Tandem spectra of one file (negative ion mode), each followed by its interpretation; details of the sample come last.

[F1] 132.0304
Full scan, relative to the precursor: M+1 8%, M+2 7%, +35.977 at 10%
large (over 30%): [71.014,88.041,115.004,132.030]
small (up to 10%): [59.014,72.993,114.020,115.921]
Aspartic acid, NC(CC(=O)O)C(=O)O; C4H7NO4, [M-H]-. No standard was run. Likely class: Carboxylic acids and derivatives. RT = 12.4 min Collision energy 40.
Fragment ions: 59.014 = C2H3O2- acetate or sugar cross-ring ion; 71.014 = C3H3O2- loss of CH3NO2; 72.993 = C2HO3- loss of C2H5NO; 88.041 = C3H6NO2- loss of CO2; 114.020 = C4H4NO3- loss of H2O; 115.004 = C4H3O4- loss of NH3; 132.030 = C4H6NO4- precursor
Candidates for C4H7NO4 [M-H]-, with the chance of each: Aspartic acid, NC(CC(=O)O)C(=O)O: 95%; not listed: 5%

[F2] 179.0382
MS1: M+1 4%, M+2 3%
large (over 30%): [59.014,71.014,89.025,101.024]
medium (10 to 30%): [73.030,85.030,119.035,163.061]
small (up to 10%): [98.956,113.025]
Likely formula C6H12O4S ([M-H]-, ion C6H11O4S-). RT = 12.5 min Collision energy 40.
Fragment ions: 59.014 = C2H3O2-; 71.014 = C3H3O2-; 73.030 = C3H5O2-; 85.030 = C4H5O2- loss of C2H6O2S; 89.025 = C3H5O3- loss of C3H6OS; 101.024 = C4H5O3- loss of C2H6OS; 113.025 = C5H5O3- loss of CH6OS; 119.035 = C4H7O4- loss of C2H4S
Candidates for C6H12O4S [M-H]-, with the chance of each: S5-methyl-5-thio-ribose, CSCC1OC(O)C(O)C1O: 22%; 2-(hydroxymethyl)-5-methylsulfanyloxolane-3,4-diol, CSC1OC(CO)C(O)C1O: 12%; 2-(hydroxymethyl)-5-sulfanyloxane-3,4-diol, OCC1OCC(S)C(O)C1O: 3%; 2-(sulfanylmethyl)oxane-3,4,5-triol, OC1COC(CS)C(O)C1O (in silico): 3%; not listed: 60%

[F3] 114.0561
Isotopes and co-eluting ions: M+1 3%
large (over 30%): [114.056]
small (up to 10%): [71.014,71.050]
Likely formula C5H9NO2 ([M-H]-, ion C5H8NO2-). RT = 12.5 min Collision energy 40.
Fragment ions: 71.014 = C3H3O2- loss of C2H5N; 71.050 = C4H7O- loss of HNCO; 114.056 = C5H8NO2- precursor

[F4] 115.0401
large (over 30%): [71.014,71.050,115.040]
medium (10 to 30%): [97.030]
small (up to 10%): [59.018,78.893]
Likely formula C5H8O3 ([M-H]-, ion C5H7O3-). RT = 12.5 min Collision energy 40.
Fragment ions: 71.014 = C3H3O2- loss of C2H4O; 71.050 = C4H7O- loss of CO2; 97.030 = C5H5O2- loss of H2O; 115.040 = C5H7O3- precursor
Candidates for C5H8O3 [M-H]-, with the chance of each: Levulinic acid, CC(=O)CCC(=O)O: 25%; 3-hydroxycyclobutane-1-carboxylic acid, O=C(O)C1CC(O)C1: 11%; 5-oxopentanoate, O=CCCCC(=O)O: 9%; not listed: 55%

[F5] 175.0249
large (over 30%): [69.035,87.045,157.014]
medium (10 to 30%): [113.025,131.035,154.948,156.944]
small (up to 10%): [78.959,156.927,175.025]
[M-H]- of Tricarballylic acid (C6H8O6); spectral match. O=C(O)CC(CC(=O)O)C(=O)O. RT = 12.5 min Collision energy 40.
Fragment ions: 69.035 = C4H5O-; 87.045 = C4H7O2- loss of C2O4; 113.025 = C5H5O3- loss of CH2O3; 131.035 = C5H7O4- loss of CO2; 157.014 = C6H5O5- loss of H2O; 175.025 = C6H7O6- precursor

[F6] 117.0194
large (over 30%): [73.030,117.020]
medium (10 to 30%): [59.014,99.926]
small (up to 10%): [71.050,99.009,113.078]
Ion formula C4H5O4-; adduct and structure open. RT = 12.6 min Collision energy 40.
Fragment ions: 59.014 = C2H3O2- loss of C2H2O2; 73.030 = C3H5O2- loss of CO2; 99.009 = C4H3O3- loss of H2O; 117.020 = C4H5O4- precursor

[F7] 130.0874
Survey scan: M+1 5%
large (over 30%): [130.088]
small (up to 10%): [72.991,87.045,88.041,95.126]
Ion formula C6H12NO2-; adduct and structure open. RT = 12.6 min Collision energy 40.
Fragment ions: 87.045 = C4H7O2- loss of C2H5N; 88.041 = C3H6NO2- loss of C3H6; 130.088 = C6H12NO2- precursor

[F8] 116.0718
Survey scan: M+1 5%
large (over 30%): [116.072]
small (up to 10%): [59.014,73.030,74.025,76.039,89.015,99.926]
Ion formula C5H10NO2-; adduct and structure open. RT = 12.6 min Collision energy 40.
Fragment ions: 59.014 = C2H3O2- loss of C3H7N; 73.030 = C3H5O2- loss of C2H5N; 74.025 = C2H4NO2- loss of C3H6; 116.072 = C5H10NO2- precursor

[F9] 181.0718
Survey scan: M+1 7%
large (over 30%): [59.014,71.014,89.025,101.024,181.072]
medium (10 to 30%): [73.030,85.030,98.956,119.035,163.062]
Tentative: Mannitol (C6H14O6, [M-H]-), C(O)C(O)C(O)C(O)C(O)CO, or a close isomer. Isomers are not excluded. RT = 12.7 min Collision energy 40.
Fragment ions: 59.014 = C2H3O2-; 71.014 = C3H3O2-; 73.030 = C3H5O2-; 85.030 = C4H5O2- loss of C2H8O4; 89.025 = C3H5O3- loss of C3H8O3; 101.024 = C4H5O3- loss of C2H8O3; 119.035 = C4H7O4- loss of C2H6O2; 163.062 = C6H11O5- loss of H2O; 181.072 = C6H13O6- precursor

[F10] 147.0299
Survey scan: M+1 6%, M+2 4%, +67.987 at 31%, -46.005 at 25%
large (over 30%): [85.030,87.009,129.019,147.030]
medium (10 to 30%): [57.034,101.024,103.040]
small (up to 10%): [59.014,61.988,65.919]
Putatively Citramalic acid (C5H8O5, [M-H]-): CC(O)(CC(=O)O)C(=O)O. RT = 12.7 min Collision energy 40.
Fragment ions: 57.034 = C3H5O- loss of C2H2O4; 59.014 = C2H3O2- acetate or sugar cross-ring ion; 85.030 = C4H5O2- loss of CH2O3; 87.009 = C3H3O3- loss of C2H4O2; 101.024 = C4H5O3- loss of CH2O2; 103.040 = C4H7O3- loss of CO2; 129.019 = C5H5O4- loss of H2O; 147.030 = C5H7O5- precursor

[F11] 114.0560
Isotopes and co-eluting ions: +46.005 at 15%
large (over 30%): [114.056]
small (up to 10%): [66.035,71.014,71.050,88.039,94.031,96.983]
Likely formula C5H9NO2 ([M-H]-, ion C5H8NO2-). RT = 12.7 min Collision energy 40.
Fragment ions: 66.035 = C4H4N- loss of CH4O2; 71.014 = C3H3O2- loss of C2H5N; 71.050 = C4H7O- loss of HNCO; 114.056 = C5H8NO2- precursor
Candidates for C5H9NO2 [M-H]-, with the chance of each: 3-aminocyclobutane-1-carboxylic acid, NC1CC(C(=O)O)C1: 10%; 4-methylazetidine-2-carboxylic acid, CC1CC(C(=O)O)N1: 5%; not listed: 85%

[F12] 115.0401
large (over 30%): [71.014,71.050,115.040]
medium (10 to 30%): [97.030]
Ion formula C5H7O3-; adduct and structure open. Possibly formed in the source. RT = 12.7 min Collision energy 40.
Fragment ions: 71.014 = C3H3O2- loss of C2H4O; 71.050 = C4H7O- loss of CO2; 97.030 = C5H5O2- loss of H2O; 115.040 = C5H7O3- precursor

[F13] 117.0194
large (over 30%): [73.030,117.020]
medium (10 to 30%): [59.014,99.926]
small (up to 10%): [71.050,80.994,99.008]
Ion formula C4H5O4-; adduct and structure open. RT = 12.8 min Collision energy 40.
Fragment ions: 59.014 = C2H3O2- loss of C2H2O2; 73.030 = C3H5O2- loss of CO2; 99.008 = C4H3O3- loss of H2O; 117.020 = C4H5O4- precursor

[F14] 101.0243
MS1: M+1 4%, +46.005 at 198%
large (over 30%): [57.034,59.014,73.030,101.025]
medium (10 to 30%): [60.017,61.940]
Ion formula C4H5O3-; adduct and structure open. Possibly formed in the source. RT = 12.8 min Collision energy 40.
Fragment ions: 57.034 = C3H5O- loss of CO2; 59.014 = C2H3O2- loss of C2H2O; 73.030 = C3H5O2- loss of CO; 101.025 = C4H5O3- precursor

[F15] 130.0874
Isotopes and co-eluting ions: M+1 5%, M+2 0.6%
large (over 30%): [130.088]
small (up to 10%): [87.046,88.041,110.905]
Ion formula C6H12NO2-; adduct and structure open. RT = 12.8 min Collision energy 40.
Fragment ions: 87.046 = C4H7O2- loss of C2H5N; 88.041 = C3H6NO2- loss of C3H6; 130.088 = C6H12NO2- precursor

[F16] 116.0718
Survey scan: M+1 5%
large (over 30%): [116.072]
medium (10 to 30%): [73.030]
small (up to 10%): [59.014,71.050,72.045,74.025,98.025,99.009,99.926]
Ion formula C5H10NO2-; adduct and structure open. Likely class: Carboxylic acids and derivatives. RT = 12.8 min Collision energy 40.
Fragment ions: 59.014 = C2H3O2- loss of C3H7N; 71.050 = C4H7O- loss of CH3NO; 72.045 = C3H6NO- loss of C2H4O; 73.030 = C3H5O2- loss of C2H5N; 74.025 = C2H4NO2- loss of C3H6; 116.072 = C5H10NO2- precursor

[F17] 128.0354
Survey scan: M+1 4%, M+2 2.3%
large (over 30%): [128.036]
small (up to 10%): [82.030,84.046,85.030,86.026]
Ion formula C5H6NO3-; adduct and structure open. RT = 12.8 min Collision energy 40.
Fragment ions: 82.030 = C4H4NO- loss of CH2O2; 84.046 = C4H6NO- loss of CO2; 85.030 = C4H5O2- loss of HNCO; 86.026 = C3H4NO2- loss of C2H2O; 128.036 = C5H6NO3- precursor

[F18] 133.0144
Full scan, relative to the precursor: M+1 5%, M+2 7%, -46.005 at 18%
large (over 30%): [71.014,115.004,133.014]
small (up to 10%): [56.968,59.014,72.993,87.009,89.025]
C4H6O5, seen as [M-H]-. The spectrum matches Malic acid, O=C(O)CC(O)C(=O)O (MSI level 2). RT = 12.8 min Collision energy 40.
Fragment ions: 71.014 = C3H3O2- loss of CH2O3; 72.993 = C2HO3- loss of C2H4O2; 87.009 = C3H3O3- loss of CH2O2; 89.025 = C3H5O3- loss of CO2; 115.004 = C4H3O4- loss of H2O; 133.014 = C4H5O5- precursor

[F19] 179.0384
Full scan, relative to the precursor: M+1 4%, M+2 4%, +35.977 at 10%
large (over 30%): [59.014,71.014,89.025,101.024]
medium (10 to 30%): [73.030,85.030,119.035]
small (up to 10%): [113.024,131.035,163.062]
Likely formula C6H12O4S ([M-H]-, ion C6H11O4S-). Likely class: Organooxygen compounds. RT = 12.9 min Collision energy 40.
Fragment ions: 59.014 = C2H3O2-; 71.014 = C3H3O2-; 73.030 = C3H5O2-; 85.030 = C4H5O2- loss of C2H6O2S; 89.025 = C3H5O3- loss of C3H6OS; 101.024 = C4H5O3- loss of C2H6OS; 113.024 = C5H5O3- loss of CH6OS; 119.035 = C4H7O4- loss of C2H4S; 131.035 = C5H7O4- loss of CH4S
Candidates for C6H12O4S [M-H]-, with the chance of each: S5-methyl-5-thio-ribose, CSCC1OC(O)C(O)C1O: 22%; 2-(hydroxymethyl)-5-methylsulfanyloxolane-3,4-diol, CSC1OC(CO)C(O)C1O: 12%; 2-(hydroxymethyl)-5-sulfanyloxane-3,4-diol, OCC1OCC(S)C(O)C1O: 3%; 2-(sulfanylmethyl)oxane-3,4,5-triol, OC1COC(CS)C(O)C1O (in silico): 3%; not listed: 60%

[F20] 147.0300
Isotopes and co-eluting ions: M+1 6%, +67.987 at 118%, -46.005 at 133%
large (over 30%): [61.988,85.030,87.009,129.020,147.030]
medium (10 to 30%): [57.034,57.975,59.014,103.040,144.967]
C5H8O5, seen as [M-H]-. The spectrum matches Citramalic acid, CC(O)(CC(=O)O)C(=O)O (MSI level 2). Isomers are not excluded. RT = 12.9 min Collision energy 40.
Fragment ions: 57.034 = C3H5O- loss of C2H2O4; 59.014 = C2H3O2- acetate or sugar cross-ring ion; 85.030 = C4H5O2- loss of CH2O3; 87.009 = C3H3O3- loss of C2H4O2; 103.040 = C4H7O3- loss of CO2; 129.020 = C5H5O4- loss of H2O; 147.030 = C5H7O5- precursor

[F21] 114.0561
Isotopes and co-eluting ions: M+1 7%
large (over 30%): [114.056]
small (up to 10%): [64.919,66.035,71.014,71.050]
Likely formula C5H9NO2 ([M-H]-, ion C5H8NO2-). RT = 12.9 min Collision energy 40.
Fragment ions: 66.035 = C4H4N- loss of CH4O2; 71.014 = C3H3O2- loss of C2H5N; 71.050 = C4H7O- loss of HNCO; 114.056 = C5H8NO2- precursor
Candidates for C5H9NO2 [M-H]-, with the chance of each: 3-aminocyclobutane-1-carboxylic acid, NC1CC(C(=O)O)C1: 10%; 4-methylazetidine-2-carboxylic acid, CC1CC(C(=O)O)N1: 5%; not listed: 85%

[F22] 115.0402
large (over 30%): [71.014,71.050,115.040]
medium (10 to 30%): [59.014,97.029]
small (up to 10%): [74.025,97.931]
Likely formula C5H8O3 ([M-H]-, ion C5H7O3-). RT = 12.9 min Collision energy 40.
Fragment ions: 59.014 = C2H3O2- loss of C3H4O; 71.014 = C3H3O2- loss of C2H4O; 71.050 = C4H7O- loss of CO2; 97.029 = C5H5O2- loss of H2O; 115.040 = C5H7O3- precursor
Candidates for C5H8O3 [M-H]-, with the chance of each: 5-oxopentanoate, O=CCCCC(=O)O: 28%; not listed: 72%

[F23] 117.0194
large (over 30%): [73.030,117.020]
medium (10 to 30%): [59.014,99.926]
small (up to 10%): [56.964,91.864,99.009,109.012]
Ion formula C4H5O4-; adduct and structure open. RT = 13.0 min Collision energy 40.
Fragment ions: 59.014 = C2H3O2- loss of C2H2O2; 73.030 = C3H5O2- loss of CO2; 99.009 = C4H3O3- loss of H2O; 117.020 = C4H5O4- precursor

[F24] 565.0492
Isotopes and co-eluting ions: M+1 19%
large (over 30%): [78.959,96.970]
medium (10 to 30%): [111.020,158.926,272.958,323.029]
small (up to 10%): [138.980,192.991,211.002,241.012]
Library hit: Uridine diphosphate glucose; C15H24N2O17P2; [M-H]-; O=c1nc(O)ccn1C1OC(COP(=O)(O)OP(=O)(O)OC2OC(CO)C(O)C(O)C2O)C(O)C1O. No standard was run, so an isomer is possible. RT = 13.0 min Collision energy 40.
Fragment ions: 78.959 = O3P-; 96.970 = H2O4P-; 111.020 = C4H3N2O2-; 138.980 = C2H4O5P-; 192.991 = C5H6O6P-; 211.002 = C5H8O7P-; 241.012 = C6H10O8P-; 323.029 = C9H12N2O9P-

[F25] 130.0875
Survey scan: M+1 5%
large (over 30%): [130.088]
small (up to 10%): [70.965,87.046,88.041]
Ion formula C6H12NO2-; adduct and structure open. RT = 13.0 min Collision energy 40.
Fragment ions: 87.046 = C4H7O2- loss of C2H5N; 88.041 = C3H6NO2- loss of C3H6; 130.088 = C6H12NO2- precursor

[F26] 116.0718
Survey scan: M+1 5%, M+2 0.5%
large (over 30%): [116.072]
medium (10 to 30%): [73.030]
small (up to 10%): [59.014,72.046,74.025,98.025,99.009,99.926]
Ion formula C5H10NO2-; adduct and structure open. RT = 13.0 min Collision energy 40.
Fragment ions: 59.014 = C2H3O2- loss of C3H7N; 72.046 = C3H6NO- loss of C2H4O; 73.030 = C3H5O2- loss of C2H5N; 74.025 = C2H4NO2- loss of C3H6; 116.072 = C5H10NO2- precursor

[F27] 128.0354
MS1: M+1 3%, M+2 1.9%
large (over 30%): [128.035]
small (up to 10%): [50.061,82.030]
Ion formula C5H6NO3-; adduct and structure open. RT = 13.0 min Collision energy 40.
Fragment ions: 82.030 = C4H4NO- loss of CH2O2; 128.035 = C5H6NO3- precursor

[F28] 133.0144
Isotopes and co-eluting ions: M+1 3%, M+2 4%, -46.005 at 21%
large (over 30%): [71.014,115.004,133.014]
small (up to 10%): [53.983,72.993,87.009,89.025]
[M-H]-, C4H6O5, O=C(O)CC(O)C(=O)O, Malic acid [level 2]. RT = 13.0 min Collision energy 40.
Fragment ions: 71.014 = C3H3O2- loss of CH2O3; 72.993 = C2HO3- loss of C2H4O2; 87.009 = C3H3O3- loss of CH2O2; 89.025 = C3H5O3- loss of CO2; 115.004 = C4H3O4- loss of H2O; 133.014 = C4H5O5- precursor

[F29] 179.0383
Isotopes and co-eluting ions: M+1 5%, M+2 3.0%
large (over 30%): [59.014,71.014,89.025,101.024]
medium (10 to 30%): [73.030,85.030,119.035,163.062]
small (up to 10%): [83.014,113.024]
Likely formula C6H12O4S ([M-H]-, ion C6H11O4S-). RT = 13.0 min Collision energy 40.
Fragment ions: 59.014 = C2H3O2-; 71.014 = C3H3O2-; 73.030 = C3H5O2-; 83.014 = C4H3O2- loss of C2H8O2S; 85.030 = C4H5O2- loss of C2H6O2S; 89.025 = C3H5O3- loss of C3H6OS; 101.024 = C4H5O3- loss of C2H6OS; 113.024 = C5H5O3- loss of CH6OS; 119.035 = C4H7O4- loss of C2H4S
Candidates for C6H12O4S [M-H]-, with the chance of each: S5-methyl-5-thio-ribose, CSCC1OC(O)C(O)C1O: 22%; 2-(hydroxymethyl)-5-methylsulfanyloxolane-3,4-diol, CSC1OC(CO)C(O)C1O: 12%; 2-(hydroxymethyl)-5-sulfanyloxane-3,4-diol, OCC1OCC(S)C(O)C1O: 3%; 2-(sulfanylmethyl)oxane-3,4,5-triol, OC1COC(CS)C(O)C1O (in silico): 3%; not listed: 60%

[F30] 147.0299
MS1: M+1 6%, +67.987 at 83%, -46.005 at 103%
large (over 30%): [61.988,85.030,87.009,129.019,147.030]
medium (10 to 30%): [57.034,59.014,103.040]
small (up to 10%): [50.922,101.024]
Neutral formula C5H8O5 ([M-H]-); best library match Citramalic acid, SMILES C(C)(O)(CC(=O)O)C(=O)O. Isomers are not excluded. RT = 13.1 min Collision energy 40.
Fragment ions: 57.034 = C3H5O- loss of C2H2O4; 59.014 = C2H3O2- acetate or sugar cross-ring ion; 85.030 = C4H5O2- loss of CH2O3; 87.009 = C3H3O3- loss of C2H4O2; 101.024 = C4H5O3- loss of CH2O2; 103.040 = C4H7O3- loss of CO2; 129.019 = C5H5O4- loss of H2O; 147.030 = C5H7O5- precursor

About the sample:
Sample origin: Mus musculus
Mass spectrometer: Thermo Q Exactive Plus Orbitrap
This injection: genotype: ApoE knockout; material: bone marrow-derived macrophages; treatment: untreated; chromatography: HILIC; XBridge Amide (100 x 4.6mm, 3.5um)
Dataset: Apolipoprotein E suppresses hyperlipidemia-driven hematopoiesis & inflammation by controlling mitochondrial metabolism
